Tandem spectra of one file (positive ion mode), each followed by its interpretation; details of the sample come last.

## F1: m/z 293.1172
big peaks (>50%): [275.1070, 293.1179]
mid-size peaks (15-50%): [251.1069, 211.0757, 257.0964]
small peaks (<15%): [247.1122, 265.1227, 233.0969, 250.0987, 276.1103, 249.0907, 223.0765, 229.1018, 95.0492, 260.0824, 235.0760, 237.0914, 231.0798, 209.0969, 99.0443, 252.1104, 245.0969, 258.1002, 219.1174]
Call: Composition C19H17O3+; not identified further. Elutes at 2.2 min.
Peak formulas, by exact mass: 95.0492 C6H7O+ | 211.0757 C14H11O2+ | 223.0765 C15H11O2+ | 229.1018 C18H13+ | 233.0969 C17H13O+ | 235.0760 C16H11O2+ | 237.0914 C16H13O2+ | 247.1122 C18H15O+ | 249.0907 C17H13O2+ | 251.1069 C17H15O2+ | 257.0964 C19H13O+ | 265.1227 C18H17O2+ | 275.1070 C19H15O2+ | 293.1179 C19H17O3+ precursor

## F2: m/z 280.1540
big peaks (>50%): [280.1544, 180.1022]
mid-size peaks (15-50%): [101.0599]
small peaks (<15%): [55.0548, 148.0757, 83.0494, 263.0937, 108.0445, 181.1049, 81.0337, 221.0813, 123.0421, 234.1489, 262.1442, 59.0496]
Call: Best ion formula, uncertain: C15H22NO4+. Elutes at 2.2 min.
Peak formulas, by exact mass: 55.0548 C4H7+ | 81.0337 C5H5O+ | 83.0494 C5H7O+ | 101.0599 C5H9O2+ | 108.0445 C6H6NO+ | 148.0757 C9H10NO+ | 180.1022 C10H14NO2+ | 221.0813 C12H13O4+ | 234.1489 C14H20NO2+ | 280.1544 C15H22NO4+ precursor

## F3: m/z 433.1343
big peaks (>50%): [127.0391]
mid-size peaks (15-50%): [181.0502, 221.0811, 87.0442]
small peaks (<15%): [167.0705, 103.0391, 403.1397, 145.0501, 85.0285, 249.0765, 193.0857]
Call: Tentative: Licoagroside B (C18H24O12, [M+H]+), Cc1occc(=O)c1OC1OC(COC(=O)CC(C)(O)CC(=O)O)C(O)C(O)C1O, or a close isomer. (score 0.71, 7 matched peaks). Elutes at 2.3 min.
Peak formulas, by exact mass: 85.0285 C4H5O2+ | 103.0391 C4H7O3+ | 127.0391 C6H7O3+ | 145.0501 C6H9O4+

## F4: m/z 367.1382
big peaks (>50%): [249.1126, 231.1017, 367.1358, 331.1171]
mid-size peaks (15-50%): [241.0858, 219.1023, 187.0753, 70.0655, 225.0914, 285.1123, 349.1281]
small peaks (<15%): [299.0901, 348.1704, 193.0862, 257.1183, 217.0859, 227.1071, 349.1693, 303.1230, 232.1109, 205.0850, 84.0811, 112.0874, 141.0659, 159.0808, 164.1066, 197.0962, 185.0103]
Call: Formula only (level 4): C18H22O8, [M+H]+. Elutes at 2.3 min.
Peak formulas, by exact mass: 159.0808 C11H11O+ | 187.0753 C12H11O2+ | 193.0862 C11H13O3+ | 197.0962 C14H13O+ | 217.0859 C13H13O3+ | 219.1023 C13H15O3+ | 225.0914 C15H13O2+ | 227.1071 C15H15O2+ | 231.1017 C14H15O3+ | 241.0858 C15H13O3+ | 249.1126 C14H17O4+ | 257.1183 C16H17O3+ | 285.1123 C17H17O4+ | 303.1230 C17H19O5+ | 331.1171 C18H19O6+ | 349.1281 C18H21O7+ | 367.1358 C18H23O8+ precursor

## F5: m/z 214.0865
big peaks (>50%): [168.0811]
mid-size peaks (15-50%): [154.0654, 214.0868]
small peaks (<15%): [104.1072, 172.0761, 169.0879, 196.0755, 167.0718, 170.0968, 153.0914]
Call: Composition C13H12NO2+; not identified further. Elutes at 2.3 min.
Peak formulas, by exact mass: 154.0654 C11H8N+ | 168.0811 C12H10N+ | 170.0968 C12H12N+ | 172.0761 C11H10NO+ | 196.0755 C13H10NO+ | 214.0868 C13H12NO2+ precursor

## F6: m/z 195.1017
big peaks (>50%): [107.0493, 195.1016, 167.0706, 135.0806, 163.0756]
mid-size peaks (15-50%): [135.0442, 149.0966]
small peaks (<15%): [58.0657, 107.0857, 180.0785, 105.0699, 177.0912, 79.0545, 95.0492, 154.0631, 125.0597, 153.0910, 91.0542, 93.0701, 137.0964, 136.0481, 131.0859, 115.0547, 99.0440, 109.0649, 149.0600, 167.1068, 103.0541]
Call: Composition C11H15O3+; not identified further. Elutes at 2.3 min.
Peak formulas, by exact mass: 79.0545 C6H7+ | 91.0542 C7H7+ | 93.0701 C7H9+ | 95.0492 C6H7O+ | 99.0440 C5H7O2+ | 103.0541 C8H7+ | 105.0699 C8H9+ | 107.0493 C7H7O+ | 107.0857 C8H11+ | 109.0649 C7H9O+ | 115.0547 C9H7+ | 125.0597 C7H9O2+ | 131.0859 C10H11+ | 135.0442 C8H7O2+ | 135.0806 C9H11O+ | 137.0964 C9H13O+ | 149.0600 C9H9O2+ | 149.0966 C10H13O+ | 153.0910 C9H13O2+ | 163.0756 C10H11O2+ | 167.0706 C9H11O3+ | 167.1068 C10H15O2+ | 177.0912 C11H13O2+ | 180.0785 C10H12O3+• | 195.1016 C11H15O3+ precursor

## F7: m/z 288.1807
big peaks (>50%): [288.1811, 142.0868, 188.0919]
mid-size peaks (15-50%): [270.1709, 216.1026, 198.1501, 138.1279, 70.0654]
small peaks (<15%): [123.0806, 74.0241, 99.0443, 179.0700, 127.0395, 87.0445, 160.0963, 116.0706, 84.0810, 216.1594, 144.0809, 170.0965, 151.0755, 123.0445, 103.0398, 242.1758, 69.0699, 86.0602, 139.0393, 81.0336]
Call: Composition C14H26NO5+; not identified further. Elutes at 2.3 min.
Peak formulas, by exact mass: 69.0699 C5H9+ | 70.0654 C4H8N+ | 74.0241 C2H4NO2+ | 81.0336 C5H5O+ | 84.0810 C5H10N+ | 86.0602 C4H8NO+ | 87.0445 C4H7O2+ | 99.0443 C5H7O2+ | 103.0398 C4H7O3+ | 116.0706 C5H10NO2+ | 123.0445 C7H7O2+ | 123.0806 C8H11O+ | 127.0395 C6H7O3+ | 138.1279 C9H16N+ | 139.0393 C7H7O3+ | 142.0868 C7H12NO2+ | 144.0809 C10H10N+ | 151.0755 C9H11O2+ | 160.0963 C7H14NO3+ | 170.0965 C12H12N+ | 188.0919 C8H14NO4+ | 198.1501 C11H20NO2+ | 216.1594 C11H22NO3+ | 242.1758 C13H24NO3+ | 270.1709 C14H24NO4+ | 288.1811 C14H26NO5+ precursor

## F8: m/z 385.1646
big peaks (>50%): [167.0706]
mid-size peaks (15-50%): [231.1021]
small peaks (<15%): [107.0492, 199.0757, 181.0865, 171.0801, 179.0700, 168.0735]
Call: Composition C22H25O6+; not identified further. Elutes at 2.4 min.
Peak formulas, by exact mass: 107.0492 C7H7O+ | 167.0706 C9H11O3+ | 171.0801 C12H11O+ | 179.0700 C10H11O3+ | 181.0865 C10H13O3+ | 199.0757 C13H11O2+ | 231.1021 C14H15O3+

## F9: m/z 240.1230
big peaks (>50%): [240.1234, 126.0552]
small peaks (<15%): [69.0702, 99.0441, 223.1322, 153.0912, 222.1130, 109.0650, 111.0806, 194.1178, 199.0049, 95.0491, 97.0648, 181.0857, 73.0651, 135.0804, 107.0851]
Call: Ion C12H18NO4+, likely [M+H]+ of C12H17NO4; structure open. Elutes at 2.4 min.
Peak formulas, by exact mass: 69.0702 C5H9+ | 99.0441 C5H7O2+ | 109.0650 C7H9O+ | 111.0806 C7H11O+ | 126.0552 C6H8NO2+ | 153.0912 C9H13O2+ | 194.1178 C11H16NO2+ | 222.1130 C12H16NO3+ | 240.1234 C12H18NO4+ precursor
Chance of each structure for C12H17NO4 [M+H]+: 0.18 6-(3-hydroxy-2-methyl-4-oxo-1-pyridinyl)hexanoic acid, Cc1c(O)c(=O)ccn1CCCCCC(=O)O | 0.03 6-(4-hydroxy-2-methyl-6-oxo-1-pyridinyl)hexanoic acid, Cc1cc(O)cc(=O)n1CCCCCC(=O)O | 0.79 something else

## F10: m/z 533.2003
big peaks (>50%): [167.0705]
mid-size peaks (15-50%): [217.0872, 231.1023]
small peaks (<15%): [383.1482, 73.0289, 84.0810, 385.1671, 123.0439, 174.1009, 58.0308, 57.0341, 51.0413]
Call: Composition C27H33O11+; not identified further. Elutes at 2.4 min.
Peak formulas, by exact mass: 73.0289 C3H5O2+ | 123.0439 C7H7O2+ | 167.0705 C9H11O3+ | 217.0872 C13H13O3+ | 231.1023 C14H15O3+ | 383.1482 C22H23O6+

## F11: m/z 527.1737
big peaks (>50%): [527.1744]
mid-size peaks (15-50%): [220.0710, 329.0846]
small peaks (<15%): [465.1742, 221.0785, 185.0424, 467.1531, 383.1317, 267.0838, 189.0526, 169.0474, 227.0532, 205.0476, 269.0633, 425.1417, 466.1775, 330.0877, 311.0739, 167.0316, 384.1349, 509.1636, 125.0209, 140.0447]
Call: Ion C22H32NaO13+, likely [M+Na]+ of C22H32O13; structure open. Elutes at 2.4 min.
Peak formulas, by exact mass: 169.0474 C6H10NaO4+ | 185.0424 C6H10NaO5+ | 189.0526 C9H10NaO3+ | 205.0476 C9H10NaO4+ | 220.0710 C10H13NaO4+• | 221.0785 C10H14NaO4+ | 227.0532 C8H12NaO6+ | 267.0838 C11H16NaO6+ | 269.0633 C10H14NaO7+ | 311.0739 C12H16NaO8+ | 329.0846 C12H18NaO9+ | 383.1317 C16H24NaO9+ | 425.1417 C18H26NaO10+ | 465.1742 C21H30NaO10+ | 467.1531 C20H28NaO11+ | 527.1744 C22H32NaO13+ precursor
Chance of each structure for C22H32O13 [M+Na]+: 0.10 COc1cc(CCO)cc(OC)c1OC1OC(COC(=O)CC(C)(O)CC(=O)O)C(O)C(O)C1O (in silico) | 0.04 COc1cc(CC(O)CO)ccc1OC1OC(COC(=O)CC(C)(O)CC(=O)O)C(O)C(O)C1O (in silico) | 0.86 something else

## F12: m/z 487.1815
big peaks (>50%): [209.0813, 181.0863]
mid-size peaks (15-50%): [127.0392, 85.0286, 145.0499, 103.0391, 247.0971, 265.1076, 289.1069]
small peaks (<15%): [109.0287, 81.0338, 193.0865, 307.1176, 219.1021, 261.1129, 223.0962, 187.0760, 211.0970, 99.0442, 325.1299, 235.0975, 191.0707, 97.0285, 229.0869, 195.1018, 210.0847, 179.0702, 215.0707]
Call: Composition C22H31O12+; not identified further. Elutes at 2.4 min.
Peak formulas, by exact mass: 81.0338 C5H5O+ | 85.0286 C4H5O2+ | 97.0285 C5H5O2+ | 99.0442 C5H7O2+ | 103.0391 C4H7O3+ | 109.0287 C6H5O2+ | 127.0392 C6H7O3+ | 145.0499 C6H9O4+ | 179.0702 C10H11O3+ | 181.0863 C10H13O3+ | 187.0760 C12H11O2+ | 191.0707 C11H11O3+ | 193.0865 C11H13O3+ | 195.1018 C11H15O3+ | 209.0813 C11H13O4+ | 211.0970 C11H15O4+ | 215.0707 C13H11O3+ | 219.1021 C13H15O3+ | 223.0962 C12H15O4+ | 229.0869 C14H13O3+ | 235.0975 C13H15O4+ | 247.0971 C14H15O4+ | 261.1129 C15H17O4+ | 265.1076 C14H17O5+ | 289.1069 C16H17O5+ | 307.1176 C16H19O6+ | 325.1299 C16H21O7+

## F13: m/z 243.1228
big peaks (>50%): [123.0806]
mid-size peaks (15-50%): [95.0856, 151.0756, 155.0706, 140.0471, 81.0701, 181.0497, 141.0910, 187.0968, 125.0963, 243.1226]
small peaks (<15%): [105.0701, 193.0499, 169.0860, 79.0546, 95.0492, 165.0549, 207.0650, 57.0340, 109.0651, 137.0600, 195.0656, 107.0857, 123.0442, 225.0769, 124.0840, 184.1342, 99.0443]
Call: Composition C12H19O5+; not identified further. Elutes at 2.4 min.
Peak formulas, by exact mass: 57.0340 C3H5O+ | 79.0546 C6H7+ | 81.0701 C6H9+ | 95.0492 C6H7O+ | 95.0856 C7H11+ | 105.0701 C8H9+ | 107.0857 C8H11+ | 109.0651 C7H9O+ | 123.0442 C7H7O2+ | 123.0806 C8H11O+ | 125.0963 C8H13O+ | 137.0600 C8H9O2+ | 140.0471 C7H8O3+• | 141.0910 C8H13O2+ | 151.0756 C9H11O2+ | 155.0706 C8H11O3+ | 165.0549 C9H9O3+ | 169.0860 C9H13O3+ | 181.0497 C9H9O4+ | 187.0968 C9H15O4+ | 195.0656 C10H11O4+ | 243.1226 C12H19O5+ precursor

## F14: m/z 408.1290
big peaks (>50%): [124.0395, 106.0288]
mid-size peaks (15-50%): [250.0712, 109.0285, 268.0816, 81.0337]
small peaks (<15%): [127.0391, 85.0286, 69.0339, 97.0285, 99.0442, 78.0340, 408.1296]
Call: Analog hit: Poliothrysoside | O=C(OCC1OC(Oc2ccc(O)cc2CO)C(O)C(O)C1O)c1ccccc1 | [M+H]+ | delta +0.9952 | +N -CH. Ion C19H22NO9+, neutral C19H21NO9. The scaffold is a hypothesis. Elutes at 2.4 min.
Peak formulas, by exact mass: 78.0340 C5H4N+ | 81.0337 C5H5O+ | 85.0286 C4H5O2+ | 97.0285 C5H5O2+ | 106.0288 C6H4NO+ | 109.0285 C6H5O2+ | 124.0395 C6H6NO2+ | 127.0391 C6H7O3+ | 250.0712 C12H12NO5+ | 268.0816 C12H14NO6+ | 408.1296 C19H22NO9+ precursor

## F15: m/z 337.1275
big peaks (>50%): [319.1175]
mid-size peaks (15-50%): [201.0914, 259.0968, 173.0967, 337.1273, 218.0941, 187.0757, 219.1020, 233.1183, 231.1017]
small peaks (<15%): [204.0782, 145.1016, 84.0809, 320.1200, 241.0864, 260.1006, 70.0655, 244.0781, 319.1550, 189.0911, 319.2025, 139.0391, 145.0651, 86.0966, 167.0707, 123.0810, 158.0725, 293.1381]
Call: Level 4: C17H20O7 | [M+H]+. Elutes at 2.4 min.
Peak formulas, by exact mass: 145.1016 C11H13+ | 173.0967 C12H13O+ | 187.0757 C12H11O2+ | 201.0914 C13H13O2+ | 204.0782 C12H12O3+• | 218.0941 C13H14O3+• | 219.1020 C13H15O3+ | 231.1017 C14H15O3+ | 233.1183 C14H17O3+ | 241.0864 C15H13O3+ | 259.0968 C15H15O4+ | 319.1175 C17H19O6+ | 337.1273 C17H21O7+ precursor

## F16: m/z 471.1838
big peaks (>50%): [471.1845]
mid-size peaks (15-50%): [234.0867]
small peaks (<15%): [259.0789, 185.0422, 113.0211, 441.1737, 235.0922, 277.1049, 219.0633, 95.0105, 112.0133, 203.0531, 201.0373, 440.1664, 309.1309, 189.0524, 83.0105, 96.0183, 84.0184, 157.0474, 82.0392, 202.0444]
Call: Ion C20H32NaO11+, likely [M+Na]+ of C20H32O11; structure open. Elutes at 2.5 min.
Peak formulas, by exact mass: 83.0105 C2H4NaO2+ | 95.0105 C3H4NaO2+ | 113.0211 C3H6NaO3+ | 157.0474 C5H10NaO4+ | 185.0422 C6H10NaO5+ | 189.0524 C9H10NaO3+ | 201.0373 C6H10NaO6+ | 203.0531 C6H12NaO6+ | 219.0633 C10H12NaO4+ | 234.0867 C11H15NaO4+• | 259.0789 C9H16NaO7+ | 277.1049 C13H18NaO5+ | 309.1309 C14H22NaO6+ | 441.1737 C19H30NaO10+ | 471.1845 C20H32NaO11+ precursor
Chance of each structure for C20H32O11 [M+Na]+: 0.19 COc1cc(CCCO)cc(OC)c1OC(CO)COC1OC(CO)C(O)C(O)C1O (in silico) | 0.13 COc1cc(OC(CO)COC2OC(CO)C(O)C(O)C2O)c(OC)cc1CCCO | 0.68 something else

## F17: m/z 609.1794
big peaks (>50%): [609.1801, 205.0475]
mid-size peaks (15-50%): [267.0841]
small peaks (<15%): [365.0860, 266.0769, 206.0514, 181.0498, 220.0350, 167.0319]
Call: Ion C26H34NaO15+, likely [M+Na]+ of C26H34O15; structure open. Class: Tannins. Elutes at 2.5 min.
Peak formulas, by exact mass: 181.0498 C9H9O4+ | 205.0475 C9H10NaO4+ | 267.0841 C11H16NaO6+ | 609.1801 C26H34NaO15+ precursor
Chance of each structure for C26H34O15 [M+Na]+: 0.22 COc1cc(C(=O)OCC2OC(OC(CO)C(O)c3cc(OC)c(O)c(OC)c3)C(O)C(O)C2O)cc(OC)c1O | 0.15 COc1cc(C(=O)OCC2OC(Oc3c(OC)cc(C(O)C(O)CO)cc3OC)C(O)C(O)C2O)cc(OC)c1O (in silico) | 0.63 something else

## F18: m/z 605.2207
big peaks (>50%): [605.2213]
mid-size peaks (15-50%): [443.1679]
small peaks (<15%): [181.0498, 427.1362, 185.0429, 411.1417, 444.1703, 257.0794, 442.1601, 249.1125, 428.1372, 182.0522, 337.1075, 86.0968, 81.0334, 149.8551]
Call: Ion C28H38NaO13+, likely [M+Na]+ of C28H38O13; structure open. Elutes at 2.5 min.
Peak formulas, by exact mass: 181.0498 C9H9O4+ | 185.0429 C6H10NaO5+ | 249.1125 C14H17O4+ | 257.0794 C13H14NaO4+ | 411.1417 C21H24NaO7+ | 427.1362 C21H24NaO8+ | 442.1601 C22H27NaO8+• | 443.1679 C22H28NaO8+ | 605.2213 C28H38NaO13+ precursor
Chance of each structure for C28H38O13 [M+Na]+: 0.14 COc1cc(C2c3cc(OC)c(OC4OC(CO)C(O)C(O)C4O)c(OC)c3CC(CO)C2CO)cc(OC)c1O | 0.04 COc1cc(C2CC(CO)C(Cc3cc(OC)c(OC4OC(CO)C(O)C(O)C4O)c(OC)c3)O2)cc(OC)c1O | 0.03 Tortoside B (Manglieside E), COc1cc(C2OCC(Cc3cc(OC)c(OC4OC(CO)C(O)C(O)C4O)c(OC)c3)C2CO)cc(OC)c1O | 0.79 something else

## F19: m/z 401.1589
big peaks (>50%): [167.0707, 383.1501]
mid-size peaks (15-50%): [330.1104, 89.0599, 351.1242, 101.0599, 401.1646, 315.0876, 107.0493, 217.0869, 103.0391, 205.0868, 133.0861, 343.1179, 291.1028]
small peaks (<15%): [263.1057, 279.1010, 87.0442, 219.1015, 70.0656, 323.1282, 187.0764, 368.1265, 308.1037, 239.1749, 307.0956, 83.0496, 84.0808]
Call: Composition C22H25O7+; not identified further. Elutes at 2.5 min.
Peak formulas, by exact mass: 83.0496 C5H7O+ | 87.0442 C4H7O2+ | 89.0599 C4H9O2+ | 101.0599 C5H9O2+ | 103.0391 C4H7O3+ | 107.0493 C7H7O+ | 133.0861 C6H13O3+ | 167.0707 C9H11O3+ | 187.0764 C12H11O2+ | 205.0868 C12H13O3+ | 217.0869 C13H13O3+ | 219.1015 C13H15O3+ | 279.1010 C18H15O3+ | 291.1028 C19H15O3+ | 315.0876 C17H15O6+ | 323.1282 C20H19O4+ | 330.1104 C18H18O6+• | 343.1179 C19H19O6+ | 351.1242 C21H19O5+ | 383.1501 C22H23O6+ | 401.1646 C22H25O7+ precursor

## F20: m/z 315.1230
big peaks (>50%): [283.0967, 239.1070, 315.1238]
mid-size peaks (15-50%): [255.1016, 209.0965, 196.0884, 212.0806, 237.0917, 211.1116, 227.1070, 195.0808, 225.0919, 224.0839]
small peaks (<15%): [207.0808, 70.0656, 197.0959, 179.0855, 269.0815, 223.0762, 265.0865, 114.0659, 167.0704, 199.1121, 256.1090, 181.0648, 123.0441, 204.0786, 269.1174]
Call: Level 4: C18H19O5+. Elutes at 2.5 min.
Peak formulas, by exact mass: 123.0441 C7H7O2+ | 167.0704 C9H11O3+ | 179.0855 C14H11+ | 181.0648 C13H9O+ | 195.0808 C14H11O+ | 196.0884 C14H12O+• | 197.0959 C14H13O+ | 199.1121 C14H15O+ | 207.0808 C15H11O+ | 209.0965 C15H13O+ | 211.1116 C15H15O+ | 223.0762 C15H11O2+ | 224.0839 C15H12O2+• | 225.0919 C15H13O2+ | 227.1070 C15H15O2+ | 237.0917 C16H13O2+ | 239.1070 C16H15O2+ | 255.1016 C16H15O3+ | 265.0865 C17H13O3+ | 269.0815 C16H13O4+ | 269.1174 C17H17O3+ | 283.0967 C17H15O4+ | 315.1238 C18H19O5+ precursor

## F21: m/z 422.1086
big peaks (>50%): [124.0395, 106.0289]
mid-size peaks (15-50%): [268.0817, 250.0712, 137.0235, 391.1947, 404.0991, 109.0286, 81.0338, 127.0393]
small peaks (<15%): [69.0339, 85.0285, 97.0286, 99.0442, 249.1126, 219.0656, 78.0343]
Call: Composition C19H20NO10+; not identified further. Elutes at 2.5 min.
Peak formulas, by exact mass: 69.0339 C4H5O+ | 81.0338 C5H5O+ | 85.0285 C4H5O2+ | 97.0286 C5H5O2+ | 99.0442 C5H7O2+ | 106.0289 C6H4NO+ | 109.0286 C6H5O2+ | 124.0395 C6H6NO2+ | 127.0393 C6H7O3+ | 137.0235 C7H5O3+ | 249.1126 C14H17O4+ | 250.0712 C12H12NO5+ | 268.0817 C12H14NO6+ | 404.0991 C19H18NO9+

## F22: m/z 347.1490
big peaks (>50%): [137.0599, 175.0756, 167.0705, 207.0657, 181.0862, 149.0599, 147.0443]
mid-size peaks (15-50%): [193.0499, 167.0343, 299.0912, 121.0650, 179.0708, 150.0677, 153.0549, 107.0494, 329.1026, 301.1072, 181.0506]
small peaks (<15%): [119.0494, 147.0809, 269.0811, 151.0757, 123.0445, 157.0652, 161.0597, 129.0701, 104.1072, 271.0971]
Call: Composition C19H23O6+; not identified further. Elutes at 2.5 min.
Peak formulas, by exact mass: 107.0494 C7H7O+ | 119.0494 C8H7O+ | 121.0650 C8H9O+ | 123.0445 C7H7O2+ | 129.0701 C10H9+ | 137.0599 C8H9O2+ | 147.0443 C9H7O2+ | 147.0809 C10H11O+ | 149.0599 C9H9O2+ | 150.0677 C9H10O2+• | 151.0757 C9H11O2+ | 153.0549 C8H9O3+ | 157.0652 C11H9O+ | 161.0597 C10H9O2+ | 167.0343 C8H7O4+ | 167.0705 C9H11O3+ | 175.0756 C11H11O2+ | 179.0708 C10H11O3+ | 181.0506 C9H9O4+ | 181.0862 C10H13O3+ | 193.0499 C10H9O4+ | 207.0657 C11H11O4+ | 269.0811 C16H13O4+ | 271.0971 C16H15O4+ | 299.0912 C17H15O5+ | 301.1072 C17H17O5+

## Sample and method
Sample origin: Homo sapiens
Instrument: Q Exactive
Material: feces
Extract: 50% ethanol
Swab type: S2
Method: C18 RP-UHPLC Q Exactive positive
Dataset: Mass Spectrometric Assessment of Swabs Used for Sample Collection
Tags: Swab, metabolomics, GNPS, feces
